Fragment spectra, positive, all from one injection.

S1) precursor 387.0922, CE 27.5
177.0547/8% [C10H9O3+]  163.0392/100% [C9H7O3+]  145.0285/15% [C9H5O2+]  135.0443/16% [C8H7O2+]  123.0557/5%  117.0340/11% [C8H5O+]  89.0392/11% [C7H5+]
Assignment: Composition C16H19O11+; not identified further. Confidence 0.99.

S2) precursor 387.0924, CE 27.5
163.0391/100% [C9H7O3+]  147.0442/11% [C9H7O2+]  145.0286/14% [C9H5O2+]  135.0442/23% [C8H7O2+]  119.0493/3%  117.0338/12% [C8H5O+]  89.0392/10% [C7H5+]  86.0971/6%  72.0815/4%  70.0658/4%
Assignment: Composition C16H19O11+; not identified further. Confidence 0.99.

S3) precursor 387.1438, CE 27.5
387.1440/42% [C21H23O7+ precursor]  357.1331/12% [C20H21O6+]  191.0703/23% [C11H11O3+]  181.0497/19% [C9H9O4+]  173.0597/4%  167.0703/10% [C9H11O3+]  163.0754/7% [C10H11O2+]  151.0392/17% [C8H7O3+]  148.0520/4%  143.0496/3%  137.0598/100% [C8H9O2+]  131.0492/5% [C9H7O+]  122.0365/7%  103.0547/6% [C8H7+]
Assignment: Composition C21H23O7+; not identified further. Confidence 1.00.

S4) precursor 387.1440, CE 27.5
387.1437/39% [C21H23O7+ precursor]  357.1337/11% [C20H21O6+]  351.1238/3%  235.0967/4%  191.0705/15% [C11H11O3+]  181.0497/56% [C9H9O4+]  167.0704/11% [C9H11O3+]  163.0757/4%  151.0391/14% [C8H7O3+]  137.0599/100% [C8H9O2+]  131.0493/4%  122.0366/8%  103.0549/5% [C8H7+]
Assignment: Composition C21H23O7+; not identified further. Confidence 1.00.

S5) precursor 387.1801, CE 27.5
105.0703/100% [C8H9+]  79.0549/4% [C6H7+]
Assignment: Composition C22H27O6+; not identified further. Confidence 0.99.

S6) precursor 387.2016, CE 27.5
225.1486/15% [C13H21O3+]  207.1383/7% [C13H19O2+]  181.1225/6% [C11H17O2+]  151.1119/4%  149.0963/4% [C10H13O+]  127.0395/4%  123.0807/100% [C8H11O+]  121.1014/5% [C9H13+]  109.0652/6% [C7H9O+]  97.0289/4%  95.0862/3%  85.0292/12% [C4H5O2+]  83.0498/4%  69.0342/4%
Assignment: Composition C19H31O8+; not identified further. Confidence 1.00.

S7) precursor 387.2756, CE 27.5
227.1755/67% [C12H23N2O2+]  209.1652/12% [C12H21N2O+]  164.0424/5%  163.0391/25%  161.1075/15% [C10H13N2+]  147.0443/5% [C9H7O2+]  145.0287/4% [C9H5O2+]  144.0809/100% [C10H10N+]  135.0443/6% [C8H7O2+]  117.0341/3%  100.1126/57% [C6H14N+]  89.0391/4%  86.0971/4%  83.0864/4%  70.0660/5% [C4H8N+]  55.0551/4% [C4H7+]
Assignment: Likely formula C22H34N4O2 ([M+H]+, ion C22H35N4O2+). Confidence 0.96.

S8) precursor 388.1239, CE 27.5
147.0441/100% [C9H7O2+]  119.0494/26% [C8H7O+]  91.0548/10% [C7H7+]
Assignment: Likely formula C16H18O10 ([M+NH4]+, ion C16H22NO10+). Confidence 0.86.

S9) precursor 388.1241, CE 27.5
147.0442/100% [C9H7O2+]  119.0496/29% [C8H7O+]  91.0549/11% [C7H7+]
Assignment: Likely formula C16H18O10 ([M+NH4]+, ion C16H22NO10+). Confidence 0.86.

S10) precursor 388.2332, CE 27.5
226.1806/9% [C13H24NO2+]  215.0904/9%  191.1431/100% [C13H19O+]  173.1327/58% [C13H17+]  163.1484/24% [C12H19+]  133.1014/97% [C10H13+]  131.0858/23% [C10H11+]  121.1015/56% [C9H13+]  119.0858/18% [C9H11+]  109.1015/8% [C8H13+]  107.0860/60% [C8H11+]  105.0704/23% [C8H9+]  95.0861/9% [C7H11+]  93.0704/41% [C7H9+]  91.0549/14% [C7H7+]  85.0654/8% [C5H9O+]  85.0290/11% [C4H5O2+]  69.0707/24% [C5H9+]
Assignment: Composition C19H34NO7+; not identified further. Confidence 1.00.

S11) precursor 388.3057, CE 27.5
321.2421/28% [C20H33O3+]  275.2013/59% [C18H27O2+]  241.1797/93% [C14H25O3+]  177.1273/51% [C12H17O+]  159.1170/46% [C12H15+]  133.1013/36% [C10H13+]  119.0857/30% [C9H11+]  109.1017/40% [C8H13+]  107.0858/36% [C8H11+]  105.0702/40% [C8H9+]  95.0861/48% [C7H11+]  93.0706/62% [C7H9+]  91.0548/38% [C7H7+]  81.0705/80% [C6H9+]  79.0548/41% [C6H7+]  71.0500/100% [C4H7O+]  69.0707/38% [C5H9+]  67.0551/66% [C5H7+]
Assignment: Likely formula C21H38O5 ([M+NH4]+, ion C21H42NO5+). Confidence 0.93.

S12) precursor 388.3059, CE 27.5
307.2264/22%  275.2006/44% [C18H27O2+]  241.1794/84% [C14H25O3+]  177.1273/43% [C12H17O+]  159.1172/42% [C12H15+]  135.1173/25% [C10H15+]  133.1015/26% [C10H13+]  119.0857/28% [C9H11+]  107.0860/37% [C8H11+]  105.0704/27% [C8H9+]  95.0861/42% [C7H11+]  93.0704/47% [C7H9+]  91.0549/30% [C7H7+]  81.0706/81% [C6H9+]  79.0549/32% [C6H7+]  71.0499/100% [C4H7O+]  69.0707/38% [C5H9+]  67.0550/49% [C5H7+]
Assignment: Likely formula C21H38O5 ([M+NH4]+, ion C21H42NO5+). Confidence 0.93.

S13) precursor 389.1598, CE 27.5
371.1491/100% [C21H23O6+]  339.1228/20% [C20H19O5+]  321.1125/19% [C20H17O4+]  307.0963/30% [C19H15O4+]  201.0912/76% [C13H13O2+]  189.0912/65% [C12H13O2+]  188.0832/22% [C12H12O2+•]  187.0756/37% [C12H11O2+]  186.0678/26% [C12H10O2+•]  183.0655/34% [C9H11O4+]  158.0727/13% [C11H10O+•]  157.0650/28% [C11H9O+]  151.0390/13% [C8H7O3+]  141.0700/20% [C11H9+]  137.0598/26% [C8H9O2+]  129.0702/26% [C10H9+]  123.0444/16% [C7H7O2+]  95.0498/16% [C6H7O+]
Assignment: Composition C21H25O7+; not identified further. Confidence 0.99.

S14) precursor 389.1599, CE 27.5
371.1494/100% [C21H23O6+]  339.1244/17% [C20H19O5+]  321.1117/21%  307.0961/25%  201.0913/84% [C13H13O2+]  189.0912/41% [C12H13O2+]  188.0832/26% [C12H12O2+•]  187.0756/38% [C12H11O2+]  186.0681/19% [C12H10O2+•]  183.0657/35% [C9H11O4+]  166.0502/26%  164.0710/25%  151.0393/17% [C8H7O3+]  141.0703/18% [C11H9+]  129.0701/17% [C10H9+]  127.0395/26% [C6H7O3+]  123.0444/16% [C7H7O2+]  95.0497/17% [C6H7O+]
Assignment: Composition C21H25O7+; not identified further. Confidence 0.99.

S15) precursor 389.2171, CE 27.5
209.1538/100% [C13H21O2+]  191.1432/72% [C13H19O+]  173.1327/25% [C13H17+]  163.1483/29% [C12H19+]  151.1120/19% [C10H15O+]  149.1328/19% [C11H17+]  149.0962/68% [C10H13O+]  135.0806/16% [C9H11O+]  133.1013/24% [C10H13+]  123.0808/20% [C8H11O+]  121.1015/37% [C9H13+]  121.0651/24% [C8H9O+]  109.1016/17% [C8H13+]  107.0860/42% [C8H11+]  99.0813/16% [C6H11O+]  95.0860/25% [C7H11+]  93.0704/22% [C7H9+]  81.0705/16% [C6H9+]
Assignment: Likely formula C19H32O8 ([M+H]+, ion C19H33O8+). Likely class: Fatty Acyls. Confidence 0.98.

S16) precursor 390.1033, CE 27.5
163.0391/100% [C9H7O3+]  145.0287/12% [C9H5O2+]  135.0443/18% [C8H7O2+]  117.0339/10% [C8H5O+]  89.0393/7% [C7H5+]
Assignment: Composition C15H20NO11+; not identified further. Likely class: Organooxygen compounds. Confidence 0.99.

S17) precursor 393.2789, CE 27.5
159.1171/52% [C12H15+]  157.1013/67% [C12H13+]  145.1013/68% [C11H13+]  143.0856/41% [C11H11+]  133.1015/51% [C10H13+]  131.0857/45% [C10H11+]  121.1014/39% [C9H13+]  119.0859/100% [C9H11+]  109.1016/31% [C8H13+]  107.0860/54% [C8H11+]  105.0703/100% [C8H9+]  95.0861/53% [C7H11+]  95.0497/55% [C6H7O+]  93.0705/87% [C7H9+]  91.0548/51% [C7H7+]  81.0706/66% [C6H9+]  79.0549/33% [C6H7+]  67.0550/34% [C5H7+]
Assignment: Composition C27H37O2+; not identified further. Confidence 0.90.

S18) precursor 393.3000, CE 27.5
361.2738/100% [C23H37O3+]  177.1276/14% [C12H17O+]  165.0912/12% [C10H13O2+]  147.1169/5% [C11H15+]  135.0806/31% [C9H11O+]  123.0807/5% [C8H11O+]  121.1015/7% [C9H13+]  119.0860/4% [C9H11+]  109.0652/6% [C7H9O+]  107.0860/14% [C8H11+]  101.0966/7% [C6H13O+]  95.0860/6% [C7H11+]  93.0705/14% [C7H9+]  91.0548/6% [C7H7+]  81.0706/9% [C6H9+]  79.0549/5% [C6H7+]  69.0707/14% [C5H9+]  67.0551/6% [C5H7+]
Assignment: Composition C24H41O4+; not identified further. Confidence 0.99.

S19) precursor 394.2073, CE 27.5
249.0608/14% [C9H13O8+]  231.0500/29%  159.0290/12% [C6H7O5+]  145.0496/42% [C6H9O4+]  127.0392/71% [C6H7O3+]  111.1172/10% [C8H15+]  109.0288/26% [C6H5O2+]  105.0187/87% [C3H5O4+]  99.0446/12% [C5H7O2+]  97.0289/38% [C5H5O2+]  87.0083/46% [C3H3O3+]  85.0291/100% [C4H5O2+]  81.0341/24% [C5H5O+]  73.0292/7% [C3H5O2+]  69.0707/50% [C5H9+]  69.0343/38% [C4H5O+]  55.0551/10% [C4H7+]  55.0188/7% [C3H3O+]
Assignment: Likely formula C17H28O9 ([M+NH4]+, ion C17H32NO9+). Confidence 0.99.
Structure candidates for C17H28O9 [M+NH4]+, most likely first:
C=CCCCCCCOC1OC(COC(=O)CC(=O)O)C(O)C(O)C1O (in silico) (14%)
not listed (86%)

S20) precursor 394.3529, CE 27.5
377.3264/95% [C21H45O5+]  195.1230/99% [C8H19O5+]  177.1125/14%  151.0966/5% [C6H15O4+]  133.0861/39%  127.1484/5% [C9H19+]  113.1329/5% [C8H17+]  107.0707/8% [C4H11O3+]  99.1173/8% [C7H15+]  89.0604/82%  85.1019/55% [C6H13+]  71.0864/85% [C5H11+]  69.0706/7% [C5H9+]  57.0708/100% [C4H9+]
Assignment: Likely formula C21H44O5 ([M+NH4]+, ion C21H48NO5+). Confidence 0.98.
Structure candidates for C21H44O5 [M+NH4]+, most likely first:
2-[2-[2-(2-tridecoxyethoxy)ethoxy]ethoxy]ethanol, CCCCCCCCCCCCCOCCOCCOCCOCCO (30%)
2-[2-[2-[2-(11-methyldodecoxy)ethoxy]ethoxy]ethoxy]ethanol, CC(C)CCCCCCCCCCOCCOCCOCCOCCO (5%)
not listed (65%)

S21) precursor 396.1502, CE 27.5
249.0611/12% [C9H13O8+]  234.1336/17% [C10H20NO5+]  231.0501/37% [C9H11O7+]  159.0287/24% [C6H7O5+]  145.0498/56% [C6H9O4+]  131.0704/8% [C6H11O3+]  127.0393/91% [C6H7O3+]  109.0288/34% [C6H5O2+]  105.0188/73% [C3H5O4+]  99.0446/18% [C5H7O2+]  97.0290/44% [C5H5O2+]  90.0556/12%  87.0084/45% [C3H3O3+]  85.0291/100% [C4H5O2+]  81.0342/30% [C5H5O+]  69.0343/38% [C4H5O+]  57.0343/8% [C3H5O+]  55.0187/10% [C3H3O+]
Assignment: Likely formula C15H22O11 ([M+NH4]+, ion C15H26NO11+). Confidence 0.98.

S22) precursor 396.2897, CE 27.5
396.2902/20% [C26H38NO2+ precursor]  298.2162/6%  289.2166/3%  165.1276/26% [C11H17O+]  109.0652/6% [C7H9O+]  108.0812/18% [C7H10N+]  106.0656/13% [C7H8N+]  95.0860/4%  95.0496/4% [C6H7O+]  93.0704/3%  91.0548/100% [C7H7+]  81.0706/4%
Assignment: Composition C26H38NO2+; not identified further. Confidence 0.98.

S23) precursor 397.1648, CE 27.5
351.1594/8% [C22H23O4+]  333.1486/8% [C22H21O3+]  245.1174/21% [C15H17O3+]  227.1068/7% [C15H15O2+]  217.1229/5% [C14H17O2+]  199.1121/20% [C14H15O+]  181.1013/6% [C14H13+]  171.1169/11% [C13H15+]  157.1013/6% [C12H13+]  156.0937/4%  143.0858/8% [C11H11+]  137.0600/5% [C8H9O2+]  131.0858/6% [C10H11+]  129.0701/10% [C10H9+]  117.0703/6% [C9H9+]  107.0496/100% [C7H7O+]  105.0704/6% [C8H9+]  91.0549/5% [C7H7+]
Assignment: Composition C23H25O6+; not identified further. Likely class: Prenol lipids. Confidence 0.99.

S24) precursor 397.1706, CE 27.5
259.1181/5% [C12H19O6+]  187.0596/5% [C8H11O5+]  163.0603/34% [C6H11O5+]  145.0497/43% [C6H9O4+]  136.0620/6%  127.0392/100% [C6H7O3+]  109.0289/27% [C6H5O2+]  103.0395/82% [C4H7O3+]  99.0445/35% [C5H7O2+]  97.0288/22% [C5H5O2+]  85.0291/71% [C4H5O2+]  84.0814/7%  81.0342/17% [C5H5O+]  71.0499/7% [C4H7O+]  70.0658/9%  69.0342/8% [C4H5O+]  55.0550/6% [C4H7+]  53.0394/8% [C4H5+]
Assignment: Likely formula C16H28O11 ([M+H]+, ion C16H29O11+). Likely class: Saccharolipids. Confidence 0.95.

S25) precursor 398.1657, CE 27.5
307.1025/10% [C12H19O9+]  289.0911/14%  271.0815/16% [C12H15O7+]  188.0709/5% [C11H10NO2+]  163.0599/41% [C6H11O5+]  147.0440/10% [C9H7O2+]  145.0496/68% [C6H9O4+]  127.0392/100% [C6H7O3+]  109.0288/22% [C6H5O2+]  105.0702/6% [C8H9+]  103.0394/64% [C4H7O3+]  99.0446/35% [C5H7O2+]  97.0290/40% [C5H5O2+]  85.0291/56% [C4H5O2+]  81.0342/14% [C5H5O+]  73.0291/5% [C3H5O2+]  69.0342/11% [C4H5O+]  53.0393/7% [C4H5+]
Assignment: Likely formula C15H24O11 ([M+NH4]+, ion C15H28NO11+). Confidence 0.99.

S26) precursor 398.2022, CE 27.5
307.1390/19% [C13H23O8+]  307.1024/45%  207.1380/35% [C13H19O2+]  191.1644/33% [C10H23O3+]  163.0602/83% [C6H11O5+]  155.1434/17% [C10H19O+]  149.0960/16% [C10H13O+]  145.0496/66% [C6H9O4+]  127.0392/96% [C6H7O3+]  123.0807/19% [C8H11O+]  109.0286/16% [C6H5O2+]  103.0394/100% [C4H7O3+]  99.0446/37% [C5H7O2+]  97.0290/18% [C5H5O2+]  95.0861/39% [C7H11+]  85.0655/31% [C5H9O+]  85.0291/74% [C4H5O2+]  67.0551/16% [C5H7+]
Assignment: Likely formula C16H28O10 ([M+NH4]+, ion C16H32NO10+). Confidence 0.93.
Structure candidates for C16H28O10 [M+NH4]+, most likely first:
CCC(C)OC1OC(COC(=O)CC(C)(O)CC(=O)O)C(O)C(O)C1O (in silico) (9%)
CCCCOC1OC(COC(=O)CC(C)(O)CC(=O)O)C(O)C(O)C1O (in silico) (4%)
CC(C)COC1OC(COC(=O)CC(C)(O)CC(=O)O)C(O)C(O)C1O (in silico) (3%)
not listed (84%)

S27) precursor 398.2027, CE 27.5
307.1023/10%  289.0932/5%  271.0809/8%  187.0605/5% [C8H11O5+]  163.0604/56% [C6H11O5+]  145.0497/65% [C6H9O4+]  127.0393/100% [C6H7O3+]  109.0288/13% [C6H5O2+]  103.0395/99% [C4H7O3+]  99.0446/35% [C5H7O2+]  97.0289/18% [C5H5O2+]  85.0292/73% [C4H5O2+]  81.0344/11% [C5H5O+]  69.0344/12% [C4H5O+]
Assignment: Likely formula C16H28O10 ([M+NH4]+, ion C16H32NO10+). Confidence 0.99.
Structure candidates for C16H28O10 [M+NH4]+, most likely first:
CCC(C)OC1OC(COC(=O)CC(C)(O)CC(=O)O)C(O)C(O)C1O (in silico) (9%)
CCCCOC1OC(COC(=O)CC(C)(O)CC(=O)O)C(O)C(O)C1O (in silico) (4%)
CC(C)COC1OC(COC(=O)CC(C)(O)CC(=O)O)C(O)C(O)C1O (in silico) (3%)
not listed (84%)

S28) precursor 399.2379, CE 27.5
381.2269/100% [C21H33O6+]  307.1903/36% [C18H27O4+]  289.1798/93% [C18H25O3+]  193.1223/71% [C12H17O2+]  163.0755/34% [C10H11O2+]  135.0806/55% [C9H11O+]  125.0964/36% [C8H13O+]  119.0857/33% [C9H11+]  107.0860/39% [C8H11+]  105.0702/39% [C8H9+]  97.1018/37% [C7H13+]  93.0704/49% [C7H9+]  91.0549/52% [C7H7+]  81.0706/70% [C6H9+]  79.0550/69% [C6H7+]  69.0707/48% [C5H9+]  67.0551/49% [C5H7+]  55.0551/56% [C4H7+]
Assignment: Composition C21H35O7+; not identified further. Confidence 0.99.

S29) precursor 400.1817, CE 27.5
307.1027/18% [C12H19O9+]  289.0914/11%  271.0815/13% [C12H15O7+]  163.0602/61% [C6H11O5+]  152.0571/9%  147.0441/5% [C9H7O2+]  145.0497/70% [C6H9O4+]  127.0393/100% [C6H7O3+]  109.0290/16% [C6H5O2+]  103.0395/88% [C4H7O3+]  99.0447/42% [C5H7O2+]  97.0291/34% [C5H5O2+]  86.0971/5%  85.0291/76% [C4H5O2+]  81.0344/11% [C5H5O+]  70.0659/7%  69.0343/12% [C4H5O+]  53.0395/7% [C4H5+]
Assignment: Likely formula C15H26O11 ([M+NH4]+, ion C15H30NO11+). Confidence 0.94.
Structure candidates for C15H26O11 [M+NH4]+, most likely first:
C=CCOC1OC(CO)C(OC2OC(CO)C(O)C(O)C2O)C(O)C1O (6%)
CC(CO)OC1OC(COC(=O)CC(C)(O)CC(=O)O)C(O)C(O)C1O (in silico) (5%)
C=CCOC1OC(COC2OC(CO)C(O)C(O)C2O)C(O)C(O)C1O (5%)
not listed (84%)

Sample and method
Organism listed for the study: Begonia cucullata
Acquired on: Q Exactive
Title: Reference metabolome of Begonia cucullata, several tissues, redundant spectra removed
